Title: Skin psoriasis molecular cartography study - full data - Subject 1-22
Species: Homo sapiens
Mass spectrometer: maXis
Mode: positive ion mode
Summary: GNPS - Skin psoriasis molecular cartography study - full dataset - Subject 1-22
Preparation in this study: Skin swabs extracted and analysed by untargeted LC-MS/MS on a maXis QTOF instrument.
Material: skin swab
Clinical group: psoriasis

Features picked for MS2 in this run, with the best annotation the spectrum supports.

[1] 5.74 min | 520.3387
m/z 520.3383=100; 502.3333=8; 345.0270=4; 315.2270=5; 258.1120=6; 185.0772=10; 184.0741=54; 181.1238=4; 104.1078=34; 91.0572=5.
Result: Fragment formulas: 184.0741 C5H15NO4P+, 104.1078 C5H14NO+. [M+H]+ of LPC 18:2, C26H50NO7P (rule-based lipid annotation).

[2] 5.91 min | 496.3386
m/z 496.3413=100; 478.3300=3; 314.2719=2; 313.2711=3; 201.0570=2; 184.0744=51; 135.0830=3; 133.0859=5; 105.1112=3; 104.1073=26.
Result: Fragment formulas: 478.3300 C24H49NO6P+, 313.2711 C19H37O3+, 104.1073 C5H14NO+. Lipid: LPC 16:0 (C24H50NO7P, [M+H]+).

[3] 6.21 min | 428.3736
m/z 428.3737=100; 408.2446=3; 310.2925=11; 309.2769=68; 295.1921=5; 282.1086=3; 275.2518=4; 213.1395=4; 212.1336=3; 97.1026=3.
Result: Ion formula C25H50NO4+; adduct and structure open.

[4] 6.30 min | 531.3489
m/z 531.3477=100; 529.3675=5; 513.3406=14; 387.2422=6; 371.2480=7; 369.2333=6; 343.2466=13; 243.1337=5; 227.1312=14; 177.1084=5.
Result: Unassigned.

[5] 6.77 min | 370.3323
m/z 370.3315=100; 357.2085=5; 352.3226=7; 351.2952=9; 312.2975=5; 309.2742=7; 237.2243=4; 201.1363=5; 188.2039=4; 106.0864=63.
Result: Main product ions: 352.3226 C22H42NO2+, 106.0864 C4H12NO2+. Ion formula C22H44NO3+; adduct and structure open.

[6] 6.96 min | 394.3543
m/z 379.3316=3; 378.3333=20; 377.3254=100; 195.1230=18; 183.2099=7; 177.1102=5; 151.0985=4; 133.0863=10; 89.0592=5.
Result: Ion C21H48NO5+, likely [M+NH4]+ of C21H44O5; structure open.
Possible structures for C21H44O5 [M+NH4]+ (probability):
2-[2-[2-(2-tridecoxyethoxy)ethoxy]ethoxy]ethanol, CCCCCCCCCCCCCOCCOCCOCCOCCO, p=0.24
2-[2-[2-[2-(11-methyldodecoxy)ethoxy]ethoxy]ethoxy]ethanol, CC(C)CCCCCCCCCCOCCOCCOCCOCCO, p=0.10
CCCCCCCCCC(C)CCOCCOCCOCCOCCO (in silico), p=0.03
other, p=0.63

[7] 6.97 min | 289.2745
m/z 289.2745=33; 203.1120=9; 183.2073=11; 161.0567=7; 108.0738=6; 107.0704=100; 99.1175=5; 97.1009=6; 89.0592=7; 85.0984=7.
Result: Assigned ions: 107.0704 C4H11O3+, 99.1175 C7H15+, 97.1009 C7H13+. Ion C17H37O3+, likely [M+H]+ of C17H36O3; structure open.
Possible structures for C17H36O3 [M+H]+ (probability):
2-(2-tridecoxyethoxy)ethanol, CCCCCCCCCCCCCOCCOCCO, p=0.13
2-[2-(11-methyldodecoxy)ethoxy]ethanol, CC(C)CCCCCCCCCCOCCOCCO, p=0.06
other, p=0.81

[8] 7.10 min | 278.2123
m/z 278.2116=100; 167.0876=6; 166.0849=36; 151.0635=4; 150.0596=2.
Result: 2-Ethylhexyl 4-(dimethylamino)benzoate, CCCCC(CC)COC(=O)c1ccc(N(C)C)cc1; C17H27NO2, [M+H]+. No standard was run.
Possible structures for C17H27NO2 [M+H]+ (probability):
2-Ethylhexyl 4-(dimethylamino)benzoate, CCCCC(CC)COC(=O)c1ccc(N(C)C)cc1, p=0.95
other, p=0.05

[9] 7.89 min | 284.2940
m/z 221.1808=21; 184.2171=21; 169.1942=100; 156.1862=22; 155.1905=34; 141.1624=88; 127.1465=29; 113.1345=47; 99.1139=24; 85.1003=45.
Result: Ion formula C18H38NO+; adduct and structure open.

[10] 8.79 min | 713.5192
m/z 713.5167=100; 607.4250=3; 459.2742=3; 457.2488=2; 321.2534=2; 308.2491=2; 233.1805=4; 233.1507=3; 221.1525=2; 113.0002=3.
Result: Unknown.

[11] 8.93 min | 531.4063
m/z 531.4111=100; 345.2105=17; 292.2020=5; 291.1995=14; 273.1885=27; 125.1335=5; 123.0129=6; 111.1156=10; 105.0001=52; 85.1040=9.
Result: [M+H]+ of C30H58O5S; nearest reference CCCCCCCCCCCCOC(=O)CCSCCC(=O)OCCCCCCC(O)CCCCC, or a close isomer. Chain isomers are possible.
